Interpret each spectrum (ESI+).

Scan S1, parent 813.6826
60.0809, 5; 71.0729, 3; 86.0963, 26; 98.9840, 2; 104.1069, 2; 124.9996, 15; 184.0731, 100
Level 3: SM 42:2;O2 | C47H93N2O6P | [M+H]+. Retention time: 8.7 min.

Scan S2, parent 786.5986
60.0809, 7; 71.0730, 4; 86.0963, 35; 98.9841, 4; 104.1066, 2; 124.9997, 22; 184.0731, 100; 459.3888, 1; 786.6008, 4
Main product ions: 184.0731 C5H15NO4P+, 124.9997 C2H6O4P+, 86.0963 C5H12N+, 60.0809 C3H10N+. PC 36:2, C44H84NO8P, [M+H]+; phosphatidylcholine by its class-specific fragments. Retention time: 8.7 min.

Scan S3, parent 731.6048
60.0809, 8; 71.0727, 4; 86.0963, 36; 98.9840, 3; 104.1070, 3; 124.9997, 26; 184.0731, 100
Fragments: 184.0731 C5H15NO4P+, 86.0963 C5H12N+. sphingomyelin; SM 36:1;O2; C41H83N2O6P; [M+H]+. Retention time: 8.4 min.

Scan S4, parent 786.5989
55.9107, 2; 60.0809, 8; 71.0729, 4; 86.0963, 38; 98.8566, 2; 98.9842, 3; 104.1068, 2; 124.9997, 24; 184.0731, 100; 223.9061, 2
Fragment formulas: 184.0731 C5H15NO4P+, 124.9997 C2H6O4P+, 86.0963 C5H12N+, 60.0809 C3H10N+. Fragments are those of a phosphatidylcholine. Mass fits PC 36:2, C44H84NO8P, as [M+H]+. Only the total of carbons and double bonds is known. Retention time: 8.7 min.

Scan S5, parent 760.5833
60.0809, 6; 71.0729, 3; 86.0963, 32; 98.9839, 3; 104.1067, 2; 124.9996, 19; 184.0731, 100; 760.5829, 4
Lipid: PC 34:1 (C42H82NO8P, [M+H]+). Retention time: 8.6 min.

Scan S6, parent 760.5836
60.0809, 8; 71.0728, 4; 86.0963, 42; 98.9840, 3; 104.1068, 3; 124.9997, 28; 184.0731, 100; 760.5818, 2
PC 34:1, C42H82NO8P, [M+H]+; phosphatidylcholine by its class-specific fragments. Only the total of carbons and double bonds is known. Retention time: 8.5 min.

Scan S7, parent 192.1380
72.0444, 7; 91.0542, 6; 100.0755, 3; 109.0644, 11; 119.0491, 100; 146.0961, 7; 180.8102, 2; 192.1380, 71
Fragments: 119.0491 C8H7O+, 109.0644 C7H9O+, 91.0542 C7H7+, 72.0444 C3H6NO+. [M+H]+, C12H17NO, c1cc(C)cc(C(=O)N(CC)CC)c1, DEET [level 2]. Class: Benzenoids > Benzene and substituted derivatives. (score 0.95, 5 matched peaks). Retention time: 8.6 min.

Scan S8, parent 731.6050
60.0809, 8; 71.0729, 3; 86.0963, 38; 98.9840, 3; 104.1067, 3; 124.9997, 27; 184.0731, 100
Assigned ions: 184.0731 C5H15NO4P+, 124.9997 C2H6O4P+, 86.0963 C5H12N+, 60.0809 C3H10N+. Level 3: SM 36:1;O2 | C41H83N2O6P | [M+H]+. Retention time: 8.6 min.

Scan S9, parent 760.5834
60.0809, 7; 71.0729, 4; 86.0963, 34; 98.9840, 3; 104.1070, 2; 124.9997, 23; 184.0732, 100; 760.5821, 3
phosphatidylcholine; PC 34:1; C42H82NO8P; [M+H]+. Retention time: 8.5 min.

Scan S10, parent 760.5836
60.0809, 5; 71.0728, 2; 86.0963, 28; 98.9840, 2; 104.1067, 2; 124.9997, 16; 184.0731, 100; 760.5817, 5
phosphatidylcholine; PC 34:1; C42H82NO8P; [M+H]+. Sum composition; the individual chains are not resolved. Retention time: 8.6 min.

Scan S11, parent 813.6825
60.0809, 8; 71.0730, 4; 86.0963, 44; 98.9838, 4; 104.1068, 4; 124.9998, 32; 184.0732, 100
Main product ions: 184.0732 C5H15NO4P+, 124.9998 C2H6O4P+, 86.0963 C5H12N+, 60.0809 C3H10N+. [M+H]+ of SM 42:2;O2, C47H93N2O6P (rule-based lipid annotation). Retention time: 8.5 min.

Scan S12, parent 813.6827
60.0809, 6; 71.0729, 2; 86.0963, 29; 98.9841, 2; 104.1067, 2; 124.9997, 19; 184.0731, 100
[M+H]+ of SM 42:2;O2, C47H93N2O6P (rule-based lipid annotation). Retention time: 8.7 min.

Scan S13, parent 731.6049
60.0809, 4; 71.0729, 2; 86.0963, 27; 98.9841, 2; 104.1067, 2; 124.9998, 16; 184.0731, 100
Level 3: SM 36:1;O2 | C41H83N2O6P | [M+H]+. Retention time: 8.5 min.

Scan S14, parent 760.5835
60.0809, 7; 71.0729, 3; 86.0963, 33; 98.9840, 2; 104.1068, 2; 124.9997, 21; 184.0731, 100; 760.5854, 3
PC 34:1, C42H82NO8P, [M+H]+; phosphatidylcholine by its class-specific fragments. Retention time: 8.4 min.

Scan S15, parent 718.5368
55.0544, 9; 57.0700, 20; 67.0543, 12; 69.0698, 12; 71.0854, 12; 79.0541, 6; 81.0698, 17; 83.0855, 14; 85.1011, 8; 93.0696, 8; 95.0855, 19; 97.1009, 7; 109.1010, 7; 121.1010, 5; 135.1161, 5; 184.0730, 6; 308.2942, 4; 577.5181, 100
Assigned ions: 577.5181 C37H69O4+, 95.0855 C7H11+, 83.0855 C6H11+, 81.0698 C6H9+, 71.0854 C5H11+, 57.0700 C4H9+. Ion formula C39H77NO8P+; adduct and structure open. Likely class: Glycerophospholipids. Estimated probability 1.00. Retention time: 8.7 min.

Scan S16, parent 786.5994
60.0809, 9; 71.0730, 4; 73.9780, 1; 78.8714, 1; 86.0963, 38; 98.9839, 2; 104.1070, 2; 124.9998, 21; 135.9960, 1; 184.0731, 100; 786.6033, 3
Fragments are those of a phosphatidylcholine. Mass fits PC 36:2, C44H84NO8P, as [M+H]+. Retention time: 8.5 min.

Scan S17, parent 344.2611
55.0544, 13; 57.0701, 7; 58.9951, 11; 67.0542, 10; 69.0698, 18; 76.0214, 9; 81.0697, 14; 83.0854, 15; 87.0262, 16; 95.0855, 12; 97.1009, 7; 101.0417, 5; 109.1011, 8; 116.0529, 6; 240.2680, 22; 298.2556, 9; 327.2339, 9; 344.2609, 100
Fragment formulas: 240.2680 C16H34N+, 87.0262 C4H7S+, 69.0698 C5H9+. Likely formula C19H37NO2S ([M+H]+, ion C19H38NO2S+). Likely class: Carboxylic acids and derivatives. Estimated probability 0.98. Retention time: 8.5 min.
Ranked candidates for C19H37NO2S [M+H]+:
- CCCCCCCCCCCCCCCC1NC(C(=O)O)CS1 (in silico), p=21%
- none of these, p=79%

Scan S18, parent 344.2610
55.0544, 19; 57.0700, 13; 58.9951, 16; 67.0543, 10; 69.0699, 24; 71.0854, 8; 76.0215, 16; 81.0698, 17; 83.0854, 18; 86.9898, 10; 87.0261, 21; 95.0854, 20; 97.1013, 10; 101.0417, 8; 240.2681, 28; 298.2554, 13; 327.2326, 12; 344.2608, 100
Peaks explained: 240.2681 C16H34N+, 95.0854 C7H11+, 87.0261 C4H7S+, 69.0699 C5H9+. Likely formula C19H37NO2S ([M+H]+, ion C19H38NO2S+). Likely class: Carboxylic acids and derivatives. Estimated probability 0.98. Retention time: 8.6 min.
Ranked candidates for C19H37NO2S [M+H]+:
- CCCCCCCCCCCCCCCC1NC(C(=O)O)CS1 (in silico), p=21%
- none of these, p=79%

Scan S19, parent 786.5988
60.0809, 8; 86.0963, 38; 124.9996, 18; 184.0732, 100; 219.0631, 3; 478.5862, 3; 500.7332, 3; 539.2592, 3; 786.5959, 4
Lipid: PC 36:2 (C44H84NO8P, [M+H]+). Retention time: 8.4 min.

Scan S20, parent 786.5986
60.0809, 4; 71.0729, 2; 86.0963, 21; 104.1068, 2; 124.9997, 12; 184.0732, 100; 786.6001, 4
Lipid: PC 36:2 (C44H84NO8P, [M+H]+). Retention time: 8.6 min.

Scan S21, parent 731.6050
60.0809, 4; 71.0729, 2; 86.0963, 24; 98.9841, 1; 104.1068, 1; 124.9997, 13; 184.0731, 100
Main product ions: 184.0731 C5H15NO4P+, 124.9997 C2H6O4P+, 86.0963 C5H12N+, 60.0809 C3H10N+. SM 36:1;O2, C41H83N2O6P, [M+H]+; sphingomyelin by its class-specific fragments. Retention time: 8.6 min.

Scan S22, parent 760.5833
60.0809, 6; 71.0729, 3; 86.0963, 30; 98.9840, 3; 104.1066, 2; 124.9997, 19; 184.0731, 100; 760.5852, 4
Main product ions: 184.0731 C5H15NO4P+, 86.0963 C5H12N+. Level 3: PC 34:1 | C42H82NO8P | [M+H]+. Retention time: 8.7 min.

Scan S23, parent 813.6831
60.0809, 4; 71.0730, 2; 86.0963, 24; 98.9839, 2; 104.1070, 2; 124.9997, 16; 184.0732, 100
Lipid: SM 42:2;O2 (C47H93N2O6P, [M+H]+). Retention time: 8.6 min.

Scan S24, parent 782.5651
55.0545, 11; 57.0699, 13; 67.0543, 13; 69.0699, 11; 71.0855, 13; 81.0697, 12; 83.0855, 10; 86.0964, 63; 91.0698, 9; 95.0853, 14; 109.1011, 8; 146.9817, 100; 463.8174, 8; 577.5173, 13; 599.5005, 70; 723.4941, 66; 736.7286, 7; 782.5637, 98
Fragments: 146.9817 C2H5NaO4P+, 95.0853 C7H11+, 86.0964 C5H12N+, 67.0543 C5H7+. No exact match. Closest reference: PC 36:2 ([M+Na]+ 808.5827), shifted by -26.0157 (-C2H2). Ion C42H82NNaO8P+, neutral C42H82NO8P. The scaffold is a hypothesis. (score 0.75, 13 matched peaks). Retention time: 8.6 min.

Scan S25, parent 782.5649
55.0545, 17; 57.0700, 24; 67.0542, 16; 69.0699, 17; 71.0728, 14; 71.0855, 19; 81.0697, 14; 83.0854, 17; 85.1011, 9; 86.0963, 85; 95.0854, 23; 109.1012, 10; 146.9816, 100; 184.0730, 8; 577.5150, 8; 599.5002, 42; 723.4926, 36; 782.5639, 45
Tentative composition C42H82NNaO8P+. Likely class: Glycerophospholipids. Estimated probability 0.64. Retention time: 8.6 min.

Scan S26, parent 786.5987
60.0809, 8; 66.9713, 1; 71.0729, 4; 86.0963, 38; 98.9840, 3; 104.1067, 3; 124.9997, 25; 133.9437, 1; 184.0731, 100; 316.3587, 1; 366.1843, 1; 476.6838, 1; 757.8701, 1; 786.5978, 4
Fragment formulas: 184.0731 C5H15NO4P+, 124.9997 C2H6O4P+, 86.0963 C5H12N+. Fragments are those of a phosphatidylcholine. Mass fits PC 36:2, C44H84NO8P, as [M+H]+. Retention time: 8.5 min.

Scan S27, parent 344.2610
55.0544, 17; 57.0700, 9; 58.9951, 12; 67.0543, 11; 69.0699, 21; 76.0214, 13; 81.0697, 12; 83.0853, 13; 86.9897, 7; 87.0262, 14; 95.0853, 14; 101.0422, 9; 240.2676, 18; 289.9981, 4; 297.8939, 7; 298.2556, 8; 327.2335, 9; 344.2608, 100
Main product ions: 240.2676 C16H34N+, 69.0699 C5H9+, 55.0544 C4H7+. Likely formula C19H37NO2S ([M+H]+, ion C19H38NO2S+). Likely class: Carboxylic acids and derivatives. Estimated probability 0.95. Retention time: 8.5 min.
Ranked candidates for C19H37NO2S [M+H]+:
- CCCCCCCCCCCCCCCC1NC(C(=O)O)CS1 (in silico), p=21%
- none of these, p=79%

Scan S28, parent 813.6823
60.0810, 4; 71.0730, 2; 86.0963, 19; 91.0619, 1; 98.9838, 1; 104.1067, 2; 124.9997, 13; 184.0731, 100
Peaks explained: 184.0731 C5H15NO4P+, 124.9997 C2H6O4P+, 86.0963 C5H12N+. sphingomyelin; SM 42:2;O2; C47H93N2O6P; [M+H]+. Retention time: 8.5 min.

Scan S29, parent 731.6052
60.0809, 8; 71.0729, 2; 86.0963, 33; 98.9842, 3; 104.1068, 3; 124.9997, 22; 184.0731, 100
Level 3: SM 36:1;O2 | C41H83N2O6P | [M+H]+. Only the total of carbons and double bonds is known. Retention time: 8.7 min.

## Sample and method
Organism: Mus musculus
Instrument: Q Exactive
Genotype: Baat knockout
Material: kidney
Extract: 70% methanol
Dataset: BAAT knockout mouse metabolome
